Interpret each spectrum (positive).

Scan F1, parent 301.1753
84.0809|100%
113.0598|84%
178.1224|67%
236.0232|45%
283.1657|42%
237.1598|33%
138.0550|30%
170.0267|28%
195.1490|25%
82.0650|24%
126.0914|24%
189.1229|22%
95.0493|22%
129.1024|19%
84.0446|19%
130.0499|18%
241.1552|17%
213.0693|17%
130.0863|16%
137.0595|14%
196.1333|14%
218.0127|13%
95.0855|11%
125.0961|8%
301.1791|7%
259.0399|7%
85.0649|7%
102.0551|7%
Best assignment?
Ion C14H25N2O5+, likely [M+H]+ of C14H24N2O5; structure open. (p = 0.95). Elutes at 2.0 min.
Ranked candidates for C14H24N2O5 [M+H]+: CC(=O)CCCC(=O)NCCCCC(NC(C)=O)C(=O)O (in silico) (0.09); CCC(=O)CCC(=O)NCCCCC(NC(C)=O)C(=O)O (in silico) (0.06); other (0.85)
Peaks: 82.0650 C5H8N+; 84.0446 C4H6NO+; 84.0809 C5H10N+; 85.0649 C5H9O+; 95.0493 C6H7O+; 95.0855 C7H11+; 102.0551 C4H8NO2+ loss of C10H17NO3; 113.0598 C6H9O2+ loss of C8H16N2O3; 125.0961 C8H13O+ loss of C6H12N2O4; 126.0914 C7H12NO+ loss of C7H13NO4; 129.1024 C6H13N2O+ loss of C8H12O4; 130.0499 C5H8NO3+ loss of C9H17NO2; 130.0863 C6H12NO2+ loss of C8H13NO3; 137.0595 C8H9O2+ loss of C6H16N2O3; 138.0550 C7H8NO2+ loss of C7H17NO3; 178.1224 C11H16NO+ loss of C3H9NO4; 189.1229 C8H17N2O3+ loss of C6H8O2; 195.1490 C11H19N2O+ loss of C3H6O4; 196.1333 C11H18NO2+ loss of C3H7NO3; 237.1598 C13H21N2O2+ loss of CH2O2 + H2O; 241.1552 C12H21N2O3+ loss of C2H4O2; 283.1657 C14H23N2O4+ loss of H2O; 301.1791 precursor

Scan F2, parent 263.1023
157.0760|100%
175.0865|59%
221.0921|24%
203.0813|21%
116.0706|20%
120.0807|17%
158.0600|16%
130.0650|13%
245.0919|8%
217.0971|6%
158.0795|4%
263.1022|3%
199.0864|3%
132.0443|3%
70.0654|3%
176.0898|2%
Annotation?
Ion C13H15N2O4+, likely [M+H]+ of C13H14N2O4; structure open. Likely class: Indoles and derivatives. (p = 0.99). Elutes at 2.0 min.
Ranked candidates for C13H14N2O4 [M+H]+: CC(=O)N1C(C(=O)O)CC2(O)c3ccccc3NC12 (0.40); 2-acetamido-3-(2-oxo-1,3-dihydroindol-3-yl)propanoic acid, CC(=O)NC(CC1C(=O)Nc2ccccc21)C(=O)O (0.16); other (0.44)
Peaks: 116.0706 C5H10NO2+ loss of C8H5NO2; 120.0807 C8H10N+ loss of C5H5NO4; 130.0650 C9H8N+ loss of C4H7NO4; 157.0760 C10H9N2+ loss of C3H6O4; 158.0600 C10H8NO+ loss of C3H7NO3; 175.0865 C10H11N2O+ loss of C3H4O3; 203.0813 C11H11N2O2+ loss of C2H4O2; 217.0971 C12H13N2O2+ loss of CH2O2; 221.0921 C11H13N2O3+ loss of C2H2O; 245.0919 C13H13N2O3+ loss of H2O; 263.1022 precursor

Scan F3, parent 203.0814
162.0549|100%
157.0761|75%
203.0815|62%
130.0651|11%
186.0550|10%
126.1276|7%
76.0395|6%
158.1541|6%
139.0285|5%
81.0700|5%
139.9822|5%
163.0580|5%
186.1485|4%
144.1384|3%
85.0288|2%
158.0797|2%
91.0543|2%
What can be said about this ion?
The ion is C11H11N2O2+. (p = 0.96). Elutes at 2.1 min.
Peaks: 76.0395 C2H6NO2+ loss of C9H5N; 130.0651 C9H8N+ loss of C2H3NO2; 157.0761 C10H9N2+ loss of CH2O2; 162.0549 C9H8NO2+ loss of C2H3N; 186.0550 C11H8NO2+ loss of NH3; 203.0815 precursor

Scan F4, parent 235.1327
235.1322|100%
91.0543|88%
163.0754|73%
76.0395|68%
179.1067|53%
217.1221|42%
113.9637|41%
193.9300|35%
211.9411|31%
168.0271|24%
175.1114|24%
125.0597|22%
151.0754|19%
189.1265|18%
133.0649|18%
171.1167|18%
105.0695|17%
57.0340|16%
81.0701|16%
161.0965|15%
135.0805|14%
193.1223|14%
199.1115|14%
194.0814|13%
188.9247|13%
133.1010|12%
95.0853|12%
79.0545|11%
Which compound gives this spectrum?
Ion C14H19O3+, likely [M+H]+ of C14H18O3; structure open. (p = 0.91). Elutes at 2.2 min.
Peaks: 57.0340 C3H5O+ loss of C11H14O2; 79.0545 C6H7+ loss of C8H12O3; 81.0701 C6H9+ loss of C8H10O3; 91.0543 C7H7+ loss of C7H12O3; 95.0853 C7H11+ loss of C7H8O3; 105.0695 C8H9+ loss of C6H10O3; 125.0597 C7H9O2+ loss of C7H10O; 133.0649 C9H9O+ loss of C5H10O2; 133.1010 C10H13+ loss of C4H6O3; 135.0805 C9H11O+ loss of C5H8O2; 151.0754 C9H11O2+ loss of C5H8O; 161.0965 C11H13O+ loss of C3H6O2; 163.0754 C10H11O2+ loss of C4H8O; 171.1167 C13H15+ loss of CH2O2 + H2O; 175.1114 C12H15O+ loss of C2H4O2; 179.1067 C11H15O2+ loss of C3H4O; 189.1265 C13H17O+ loss of CH2O2; 193.1223 C12H17O2+ loss of C2H2O; 199.1115 C14H15O+ loss of 2 H2O; 217.1221 C14H17O2+ loss of H2O; 235.1322 precursor

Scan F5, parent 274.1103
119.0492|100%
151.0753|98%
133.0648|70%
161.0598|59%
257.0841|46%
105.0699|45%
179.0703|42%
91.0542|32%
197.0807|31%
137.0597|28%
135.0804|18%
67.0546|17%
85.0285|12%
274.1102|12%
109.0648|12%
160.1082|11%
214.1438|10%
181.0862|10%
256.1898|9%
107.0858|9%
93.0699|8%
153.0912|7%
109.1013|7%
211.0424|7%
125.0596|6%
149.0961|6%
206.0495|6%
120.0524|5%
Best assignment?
Tentative composition C12H20NO4S+. (p = 0.81). Elutes at 2.2 min.
Peaks: 67.0546 C5H7+; 85.0285 C4H5O2+ loss of C8H15NO2S; 91.0542 C7H7+ loss of C5H13NO4S; 93.0699 C7H9+ loss of C5H11NO4S; 105.0699 C8H9+ loss of C4H11NO4S; 107.0858 C8H11+ loss of C4H9NO4S; 109.0648 C7H9O+ loss of C5H11NO3S; 109.1013 C8H13+ loss of C4H7NO4S; 119.0492 C8H7O+ loss of C4H13NO3S; 125.0596 C7H9O2+ loss of C5H11NO2S; 133.0648 C9H9O+ loss of C3H11NO3S; 135.0804 C9H11O+ loss of C3H9NO3S; 137.0597 C8H9O2+ loss of C4H11NO2S; 149.0961 C10H13O+ loss of C2H7NO3S; 151.0753 C9H11O2+ loss of C3H9NO2S; 153.0912 C9H13O2+ loss of C3H7NO2S; 161.0598 C10H9O2+ loss of C2H11NO2S; 179.0703 C10H11O3+ loss of C2H9NOS; 181.0862 C10H13O3+ loss of C2H7NOS; 197.0807 C10H13O4+ loss of C2H7NS; 211.0424 C10H11O3S+ loss of C2H9NO; 214.1438 C11H20NO3+ loss of COS; 257.0841 C12H17O4S+ loss of NH3; 274.1102 precursor

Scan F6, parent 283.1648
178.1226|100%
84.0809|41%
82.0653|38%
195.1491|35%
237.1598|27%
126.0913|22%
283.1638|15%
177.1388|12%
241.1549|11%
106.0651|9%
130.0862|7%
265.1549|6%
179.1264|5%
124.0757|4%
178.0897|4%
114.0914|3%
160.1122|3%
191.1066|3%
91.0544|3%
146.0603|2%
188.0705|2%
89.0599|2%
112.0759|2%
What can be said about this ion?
The ion is C14H23N2O4+. (p = 0.98). Elutes at 2.2 min.
Ranked candidates for C14H22N2O4 [M+H]+: C#CCCCC(=O)NCCCCC(NC(C)=O)C(=O)O (in silico) (0.07); CC(=O)NC(CCCCN1CCC=C(C=O)C1)C(=O)O (0.04); other (0.89)
Peaks: 82.0653 C5H8N+; 84.0809 C5H10N+ loss of C9H13NO4; 106.0651 C7H8N+ loss of C7H15NO4; 124.0757 C7H10NO+ loss of C7H13NO3; 126.0913 C7H12NO+ loss of C7H11NO3; 130.0862 C6H12NO2+ loss of C8H11NO2; 177.1388 C11H17N2+ loss of C3H6O4; 178.1226 C11H16NO+ loss of C3H7NO3; 195.1491 C11H19N2O+ loss of C3H4O3; 237.1598 C13H21N2O2+ loss of CH2O2; 241.1549 C12H21N2O3+ loss of C2H2O; 265.1549 C14H21N2O3+ loss of H2O; 283.1638 precursor

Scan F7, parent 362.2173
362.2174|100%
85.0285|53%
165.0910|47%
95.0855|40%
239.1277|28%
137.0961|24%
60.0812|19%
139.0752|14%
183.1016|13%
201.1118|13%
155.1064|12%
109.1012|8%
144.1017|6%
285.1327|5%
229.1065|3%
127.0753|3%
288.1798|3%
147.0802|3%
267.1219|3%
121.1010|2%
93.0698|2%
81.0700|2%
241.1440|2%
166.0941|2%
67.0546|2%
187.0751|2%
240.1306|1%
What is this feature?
[M+H]+ of CAR 10:1;O3, C17H31NO7. (p = 0.98). Elutes at 2.2 min.
Peaks: 60.0812 C3H10N+; 85.0285 C4H5O2+; 93.0698 C7H9+; 95.0855 C7H11+; 109.1012 C8H13+; 121.1010 C9H13+; 127.0753 C7H11O2+; 137.0961 C9H13O+; 139.0752 C8H11O2+; 144.1017 C7H14NO2+; 147.0802 C10H11O+; 155.1064 C9H15O2+; 165.0910 C10H13O2+ loss of C7H19NO5; 183.1016 C10H15O3+ loss of C7H17NO4; 201.1118 C10H17O4+ loss of C7H15NO3; 229.1065 C11H17O5+ loss of C6H15NO2; 267.1219 C14H19O5+ loss of C3H13NO2; 285.1327 C14H21O6+ loss of C3H11NO; 288.1798 C14H26NO5+ loss of C3H6O2; 362.2174 precursor

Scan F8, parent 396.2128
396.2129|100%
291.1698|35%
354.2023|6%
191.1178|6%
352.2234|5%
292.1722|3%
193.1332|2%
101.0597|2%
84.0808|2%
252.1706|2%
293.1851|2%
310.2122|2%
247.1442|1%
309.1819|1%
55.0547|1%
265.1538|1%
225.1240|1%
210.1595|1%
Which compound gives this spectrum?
Ion C19H30N3O6+, likely [M+H]+ of C19H29N3O6; structure open. (p = 0.75). Elutes at 2.3 min.
Peaks: 55.0547 C4H7+; 84.0808 C5H10N+; 101.0597 C5H9O2+; 191.1178 C11H15N2O+; 193.1332 C11H17N2O+; 247.1442 C14H19N2O2+ loss of C5H11NO4; 252.1706 C13H22N3O2+ loss of C6H8O4; 265.1538 C14H21N2O3+ loss of C5H9NO3; 291.1698 C16H23N2O3+ loss of C3H7NO3; 293.1851 C16H25N2O3+ loss of C3H5NO3; 309.1819 C16H25N2O4+ loss of C3H5NO2; 310.2122 C16H28N3O3+ loss of C3H2O3; 352.2234 C18H30N3O4+ loss of CO2; 354.2023 C17H28N3O5+ loss of C2H2O; 396.2129 precursor

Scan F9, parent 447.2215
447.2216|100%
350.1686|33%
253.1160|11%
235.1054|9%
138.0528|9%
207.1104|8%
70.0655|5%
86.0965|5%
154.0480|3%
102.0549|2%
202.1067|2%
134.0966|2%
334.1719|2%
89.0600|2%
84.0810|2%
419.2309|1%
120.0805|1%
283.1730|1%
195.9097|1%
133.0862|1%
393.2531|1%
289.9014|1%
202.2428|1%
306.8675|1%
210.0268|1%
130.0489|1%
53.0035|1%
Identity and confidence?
Ion C20H32N4NaO6+, likely [M+Na]+ of C20H32N4O6; structure open. (p = 0.94). Elutes at 2.3 min.
Peaks: 70.0655 C4H8N+; 84.0810 C5H10N+; 86.0965 C5H12N+; 89.0600 C4H9O2+; 102.0549 C4H8NO2+; 120.0805 C8H10N+; 133.0862 C6H13O3+; 134.0966 C9H12N+; 138.0528 C5H9NNaO2+; 154.0480 C5H9NNaO3+; 202.1067 C9H16NO4+; 207.1104 C9H16N2NaO2+; 235.1054 C10H16N2NaO3+; 253.1160 C10H18N2NaO4+ loss of C10H14N2O2; 283.1730 C11H24N4NaO3+ loss of C9H8O3; 350.1686 C15H25N3NaO5+ loss of C5H7NO; 447.2216 precursor

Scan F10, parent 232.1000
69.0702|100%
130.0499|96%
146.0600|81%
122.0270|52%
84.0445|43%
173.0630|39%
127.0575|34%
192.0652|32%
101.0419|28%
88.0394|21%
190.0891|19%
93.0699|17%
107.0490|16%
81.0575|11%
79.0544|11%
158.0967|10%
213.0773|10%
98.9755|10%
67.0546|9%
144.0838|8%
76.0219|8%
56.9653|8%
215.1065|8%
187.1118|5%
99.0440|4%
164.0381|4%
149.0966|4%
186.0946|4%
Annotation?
Ion C10H18NO3S+, likely [M+H]+ of C10H17NO3S; structure open. (p = 0.72). Elutes at 2.3 min.
Peaks: 67.0546 C5H7+ loss of C5H11NO3S; 69.0702 C5H9+ loss of C5H9NO3S; 76.0219 C2H6NS+ loss of C8H12O3; 79.0544 C6H7+ loss of C4H11NO3S; 84.0445 C4H6NO+ loss of C6H12O2S; 88.0394 C3H6NO2+ loss of C7H12OS; 93.0699 C7H9+ loss of C3H9NO3S; 99.0440 C5H7O2+ loss of C5H11NOS; 101.0419 C5H9S+ loss of C5H9NO3; 107.0490 C7H7O+ loss of C3H11NO2S; 122.0270 C3H8NO2S+ loss of C7H10O; 127.0575 C7H11S+ loss of C3H7NO3; 130.0499 C5H8NO3+ loss of C5H10S; 144.0838 C7H14NS+ loss of C3H4O3; 146.0600 C9H8NO+ loss of CH10O2S; 149.0966 C10H13O+ loss of H5NO2S; 164.0381 C5H10NO3S+ loss of C5H8; 173.0630 C8H13O2S+ loss of C2H5NO; 186.0946 C9H16NOS+ loss of CH2O2; 190.0891 C8H16NO2S+ loss of C2H2O

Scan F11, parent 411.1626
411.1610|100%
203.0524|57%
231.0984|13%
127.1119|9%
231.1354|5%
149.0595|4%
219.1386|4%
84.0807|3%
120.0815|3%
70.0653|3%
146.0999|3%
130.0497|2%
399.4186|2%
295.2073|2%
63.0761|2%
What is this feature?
Ion C18H28NaO9+, likely [M+Na]+ of C18H28O9; structure open. (p = 0.94). Elutes at 2.3 min.
Ranked candidates for C18H28O9 [M+Na]+: beta-Glucopyranosyl-11-hydroxyjasmonic acid, CC(C=CCC1C(=O)CCC1CC(=O)O)OC1OC(CO)C(O)C(O)C1O (0.10); CC=CC(CC1C(=O)CCC1CC(=O)O)OC1OC(CO)C(O)C(O)C1O (0.08); other (0.82)
Peaks: 127.1119 C8H15O+; 149.0595 C9H9O2+; 203.0524 C6H12NaO6+; 219.1386 C14H19O2+ loss of C4H9NaO7; 231.0984 C12H16NaO3+ loss of C6H12O6; 231.1354 C13H20NaO2+ loss of C5H8O7; 411.1610 precursor

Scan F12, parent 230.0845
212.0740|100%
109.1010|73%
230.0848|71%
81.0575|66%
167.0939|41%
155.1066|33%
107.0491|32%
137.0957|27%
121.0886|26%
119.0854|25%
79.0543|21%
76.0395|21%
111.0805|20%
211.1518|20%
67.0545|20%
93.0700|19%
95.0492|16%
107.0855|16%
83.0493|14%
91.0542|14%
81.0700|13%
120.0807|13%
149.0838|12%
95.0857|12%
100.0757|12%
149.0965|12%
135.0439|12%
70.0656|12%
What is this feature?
Ion C10H16NO3S+, likely [M+H]+ of C10H15NO3S; structure open. (p = 0.73). Elutes at 2.3 min.
Peaks: 67.0545 C5H7+ loss of C5H9NO3S; 70.0656 C4H8N+ loss of C6H8O3S; 76.0395 C2H6NO2+ loss of C8H10OS; 79.0543 C6H7+ loss of C4H9NO3S; 81.0700 C6H9+ loss of C4H7NO3S; 83.0493 C5H7O+ loss of C5H9NO2S; 91.0542 C7H7+ loss of C3H9NO3S; 93.0700 C7H9+ loss of C3H7NO3S; 95.0492 C6H7O+ loss of C4H9NO2S; 95.0857 C7H11+ loss of C3H5NO3S; 100.0757 C5H10NO+ loss of C5H6O2S; 107.0491 C7H7O+ loss of C3H9NO2S; 107.0855 C8H11+ loss of C2H5NO3S; 109.1010 C8H13+ loss of C2H3NO3S; 111.0805 C7H11O+ loss of C3H5NO2S; 119.0854 C9H11+ loss of CH5NO3S; 120.0807 C8H10N+ loss of C2H6O3S; 121.0886 C8H11N+•; 135.0439 C8H7O2+ loss of C2H9NOS; 137.0957 C9H13O+ loss of CH3NO2S; 149.0838 C9H11NO+•; 149.0965 C10H13O+ loss of H3NO2S; 155.1066 C9H15O2+ loss of CHNOS; 167.0939 C9H13NO2+•; 212.0740 C10H14NO2S+ loss of H2O; 230.0848 precursor

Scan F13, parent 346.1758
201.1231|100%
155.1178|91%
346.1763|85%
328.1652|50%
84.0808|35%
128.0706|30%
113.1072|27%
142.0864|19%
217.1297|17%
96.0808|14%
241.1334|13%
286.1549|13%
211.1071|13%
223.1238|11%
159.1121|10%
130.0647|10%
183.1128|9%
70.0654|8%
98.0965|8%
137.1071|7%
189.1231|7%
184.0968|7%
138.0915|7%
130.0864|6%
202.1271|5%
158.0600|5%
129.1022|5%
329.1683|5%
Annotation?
Tentative composition C18H24N3O4+. (p = 0.70). Elutes at 2.3 min.
Ranked candidates for C18H23N3O4 [M+H]+: CC(=O)NC(CCCCNCC(=O)c1c[nH]c2ccccc12)C(=O)O (in silico) (0.16); other (0.84)
Peaks: 70.0654 C4H8N+; 84.0808 C5H10N+; 96.0808 C6H10N+; 98.0965 C6H12N+; 113.1072 C6H13N2+; 128.0706 C6H10NO2+; 129.1022 C6H13N2O+; 130.0647 C9H8N+; 130.0864 C6H12NO2+; 137.1071 C8H13N2+; 138.0915 C8H12NO+; 142.0864 C7H12NO2+; 155.1178 C8H15N2O+ loss of C10H9NO3; 158.0600 C10H8NO+ loss of C8H16N2O3; 159.1121 C7H15N2O2+ loss of C11H9NO2; 183.1128 C9H15N2O2+ loss of C9H9NO2; 184.0968 C9H14NO3+ loss of C9H10N2O; 189.1231 C8H17N2O3+ loss of C10H7NO; 201.1231 C9H17N2O3+ loss of C9H7NO; 211.1071 C10H15N2O3+ loss of C8H9NO; 223.1238 C15H15N2+ loss of C3H9NO4; 241.1334 C15H17N2O+ loss of C3H7NO3; 286.1549 C16H20N3O2+ loss of C2H4O2; 328.1652 C18H22N3O3+ loss of H2O; 346.1763 precursor

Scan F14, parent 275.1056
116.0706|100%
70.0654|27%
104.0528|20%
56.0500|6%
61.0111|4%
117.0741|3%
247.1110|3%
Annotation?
Ion C11H19N2O4S+, likely [M+H]+ of C11H18N2O4S; structure open. (p = 1.00). Elutes at 2.4 min.
Ranked candidates for C11H18N2O4S [M+H]+: CSCCC(NC=O)C(=O)N1CCCC1C(=O)O (in silico) (0.23); other (0.77)
Peaks: 56.0500 C3H6N+; 70.0654 C4H8N+; 104.0528 C4H10NS+ loss of C7H9NO4; 116.0706 C5H10NO2+ loss of C6H9NO2S

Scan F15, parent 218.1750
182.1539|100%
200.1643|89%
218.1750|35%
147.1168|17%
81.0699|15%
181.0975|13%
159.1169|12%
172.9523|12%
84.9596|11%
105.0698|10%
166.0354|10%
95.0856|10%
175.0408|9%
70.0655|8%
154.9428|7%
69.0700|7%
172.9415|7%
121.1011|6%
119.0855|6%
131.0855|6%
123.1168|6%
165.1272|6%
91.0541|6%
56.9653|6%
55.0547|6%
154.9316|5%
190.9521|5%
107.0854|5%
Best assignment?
The ion is C11H24NO3+. (p = 0.97). Elutes at 2.4 min.
Ranked candidates for C11H23NO3 [M+H]+: 11-amino-10-hydroxyundecanoic acid, NCC(O)CCCCCCCCC(=O)O (0.14); other (0.86)
Peaks: 55.0547 C4H7+ loss of C7H17NO3; 69.0700 C5H9+ loss of C6H15NO3; 70.0655 C4H8N+ loss of C7H16O3; 81.0699 C6H9+ loss of C5H15NO3; 91.0541 C7H7+ loss of C4H17NO3; 95.0856 C7H11+ loss of C4H13NO3; 105.0698 C8H9+ loss of C3H15NO3; 107.0854 C8H11+ loss of C3H13NO3; 119.0855 C9H11+ loss of C2H13NO3; 121.1011 C9H13+ loss of C2H11NO3; 123.1168 C9H15+ loss of C2H9NO3; 147.1168 C11H15+ loss of H9NO3; 165.1272 C11H17O+ loss of 2 H2O + NH3; 182.1539 C11H20NO+ loss of 2 H2O; 200.1643 C11H22NO2+ loss of H2O; 218.1750 precursor

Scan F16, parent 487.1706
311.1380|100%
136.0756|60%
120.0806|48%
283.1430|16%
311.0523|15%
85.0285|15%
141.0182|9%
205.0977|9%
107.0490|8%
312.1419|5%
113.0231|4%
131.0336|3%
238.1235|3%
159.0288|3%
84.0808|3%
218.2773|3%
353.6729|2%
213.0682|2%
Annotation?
Ion C24H27N2O9+, likely [M+H]+ of C24H26N2O9; structure open. (p = 0.95). Elutes at 2.4 min.
Ranked candidates for C24H26N2O9 [M+H]+: O=C1NC(Cc2ccc(OC3OC(C(=O)O)C(O)C(O)C3O)cc2)C(=O)NC1Cc1ccccc1 (in silico) (0.18); other (0.82)
Peaks: 85.0285 C4H5O2+; 107.0490 C7H7O+; 120.0806 C8H10N+; 136.0756 C8H10NO+; 141.0182 C6H5O4+; 205.0977 C11H13N2O2+; 311.1380 C18H19N2O3+ loss of C6H8O6

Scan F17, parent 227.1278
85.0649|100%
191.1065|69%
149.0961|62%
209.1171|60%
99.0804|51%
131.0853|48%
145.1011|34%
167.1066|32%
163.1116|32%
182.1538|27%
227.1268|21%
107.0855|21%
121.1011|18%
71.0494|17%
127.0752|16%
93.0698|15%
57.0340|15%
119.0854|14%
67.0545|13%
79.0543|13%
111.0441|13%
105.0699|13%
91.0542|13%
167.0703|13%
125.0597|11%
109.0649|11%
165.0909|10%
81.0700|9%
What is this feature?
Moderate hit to 12-hydroxyjasmonic acid, O=C(O)CC1CCC(=O)C1CC=CCCO; C12H18O4 as [M+H]+. The formula is firmer than the structure. Elutes at 2.4 min.
Peaks: 79.0543 C6H7+ loss of C6H12O4; 81.0700 C6H9+ loss of C6H10O4; 85.0649 C5H9O+ loss of C7H10O3; 91.0542 C7H7+ loss of C5H12O4; 93.0698 C7H9+ loss of C5H10O4; 105.0699 C8H9+ loss of C4H10O4; 107.0855 C8H11+ loss of C4H8O4; 109.0649 C7H9O+ loss of C5H10O3; 111.0441 C6H7O2+ loss of C6H12O2; 119.0854 C9H11+ loss of C3H8O4; 121.1011 C9H13+ loss of C3H6O4; 125.0597 C7H9O2+ loss of C5H10O2; 131.0853 C10H11+ loss of C2H8O4; 145.1011 C11H13+ loss of CH6O4; 149.0961 C10H13O+ loss of C2H6O3; 163.1116 C11H15O+ loss of CH2O2 + H2O; 165.0909 C10H13O2+ loss of C2H6O2; 167.0703 C9H11O3+ loss of C3H8O; 167.1066 C10H15O2+ loss of C2H4O2; 191.1065 C12H15O2+ loss of 2 H2O; 209.1171 C12H17O3+ loss of H2O; 227.1268 precursor

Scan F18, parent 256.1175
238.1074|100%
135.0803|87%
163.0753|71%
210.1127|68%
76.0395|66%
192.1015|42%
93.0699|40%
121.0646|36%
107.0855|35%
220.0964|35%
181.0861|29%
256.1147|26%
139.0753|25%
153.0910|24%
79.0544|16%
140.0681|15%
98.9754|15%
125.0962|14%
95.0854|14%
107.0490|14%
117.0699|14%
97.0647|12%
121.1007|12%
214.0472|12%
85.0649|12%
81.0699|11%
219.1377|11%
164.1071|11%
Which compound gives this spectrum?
Ion C12H18NO5+, likely [M+H]+ of C12H17NO5; structure open. (p = 0.82). Elutes at 2.4 min.
Ranked candidates for C12H17NO5 [M+H]+: C=C(CCCC(=O)NCC(=O)O)C(=C)CC(=O)O (in silico) (0.10); other (0.90)
Peaks: 76.0395 C2H6NO2+ loss of C10H12O3; 79.0544 C6H7+ loss of C6H11NO5; 81.0699 C6H9+ loss of C6H9NO5; 85.0649 C5H9O+ loss of C7H9NO4; 93.0699 C7H9+ loss of C5H9NO5; 95.0854 C7H11+ loss of C5H7NO5; 97.0647 C6H9O+ loss of C6H9NO4; 107.0490 C7H7O+ loss of C5H11NO4; 107.0855 C8H11+ loss of C4H7NO5; 117.0699 C9H9+ loss of C3H9NO5; 121.0646 C8H9O+ loss of C4H9NO4; 121.1007 C9H13+ loss of C3H5NO5; 125.0962 C8H13O+ loss of C4H5NO4; 135.0803 C9H11O+ loss of C3H7NO4; 139.0753 C8H11O2+ loss of C4H7NO3; 153.0910 C9H13O2+ loss of C3H5NO3; 163.0753 C10H11O2+ loss of C2H7NO3; 164.1071 C10H14NO+ loss of C2H4O4; 181.0861 C10H13O3+ loss of C2H5NO2; 192.1015 C11H14NO2+ loss of CH2O2 + H2O; 210.1127 C11H16NO3+ loss of CH2O2; 220.0964 C12H14NO3+ loss of 2 H2O; 238.1074 C12H16NO4+ loss of H2O

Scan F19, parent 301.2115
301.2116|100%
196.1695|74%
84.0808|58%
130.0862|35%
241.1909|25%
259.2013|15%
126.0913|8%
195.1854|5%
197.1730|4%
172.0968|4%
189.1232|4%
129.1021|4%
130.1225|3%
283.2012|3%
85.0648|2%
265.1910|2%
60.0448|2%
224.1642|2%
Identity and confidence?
Level 3: related to the [M+H]+ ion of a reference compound, CCCNCCCCC(NC(C)=O)C(=O)O, with +C4H6O (+70.0419 Da). Likely C15H28N2O4, observed as [M+H]+. Treat the relationship as a lead only. Elutes at 2.4 min.
Peaks: 84.0808 C5H10N+; 85.0648 C5H9O+; 126.0913 C7H12NO+ loss of C8H17NO3; 130.0862 C6H12NO2+ loss of C9H17NO2; 172.0968 C8H14NO3+ loss of C7H15NO; 196.1695 C12H22NO+ loss of C3H7NO3; 224.1642 C13H22NO2+ loss of C2H7NO2; 241.1909 C13H25N2O2+ loss of C2H4O2; 259.2013 C13H27N2O3+ loss of C2H2O; 265.1910 C15H25N2O2+ loss of 2 H2O; 283.2012 C15H27N2O3+ loss of H2O; 301.2116 precursor

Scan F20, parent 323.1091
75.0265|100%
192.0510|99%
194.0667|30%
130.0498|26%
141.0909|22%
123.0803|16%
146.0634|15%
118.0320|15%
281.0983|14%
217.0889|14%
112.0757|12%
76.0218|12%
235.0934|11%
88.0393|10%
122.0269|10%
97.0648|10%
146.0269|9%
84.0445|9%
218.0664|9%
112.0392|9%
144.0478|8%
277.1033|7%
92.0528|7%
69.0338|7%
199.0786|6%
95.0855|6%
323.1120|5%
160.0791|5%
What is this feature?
Ion C12H23N2O4S2+, likely [M+H]+ of C12H22N2O4S2; structure open. Likely class: Carboxylic acids and derivatives. (p = 0.96). Elutes at 2.4 min.
Ranked candidates for C12H22N2O4S2 [M+H]+: CSCCNC(=O)CC(C)SCC(NC(C)=O)C(=O)O (in silico) (0.13); other (0.87)
Peaks: 69.0338 C4H5O+; 75.0265 C3H7S+; 76.0218 C2H6NS+; 84.0445 C4H6NO+; 88.0393 C3H6NO2+; 92.0528 C3H10NS+; 95.0855 C7H11+; 97.0648 C6H9O+; 112.0392 C5H6NO2+; 112.0757 C6H10NO+; 118.0320 C4H8NOS+; 122.0269 C3H8NO2S+; 123.0803 C8H11O+; 130.0498 C5H8NO3+ loss of C7H15NOS2; 141.0909 C8H13O2+ loss of C4H10N2O2S2; 144.0478 C6H10NOS+ loss of C6H13NO3S; 146.0269 C5H8NO2S+ loss of C7H15NO2S; 146.0634 C6H12NOS+ loss of C6H11NO3S; 160.0791 C7H14NOS+ loss of C5H9NO3S; 192.0510 C7H14NOS2+ loss of C5H9NO3; 194.0667 C7H16NOS2+ loss of C5H7NO3; 199.0786 C10H15O2S+ loss of C2H8N2O2S; 217.0889 C10H17O3S+ loss of C2H6N2OS; 218.0664 C9H16NOS2+ loss of C3H7NO3; 235.0934 C9H19N2OS2+ loss of C3H4O3; 277.1033 C11H21N2O2S2+ loss of CH2O2; 281.0983 C10H21N2O3S2+ loss of C2H2O; 323.1120 precursor

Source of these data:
Sample origin: Mus musculus
Mass spectrometer: Q Exactive
Study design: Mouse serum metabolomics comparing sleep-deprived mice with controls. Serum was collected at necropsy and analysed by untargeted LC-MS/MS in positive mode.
Sample: method: C18 reverse phase, positive mode, Q Exactive; strain: C57BL/6N; health: healthy; treatment: control (no sleep deprivation); extract: methanol-water (4:1); material: serum
Data set: ONR Primary - plasma
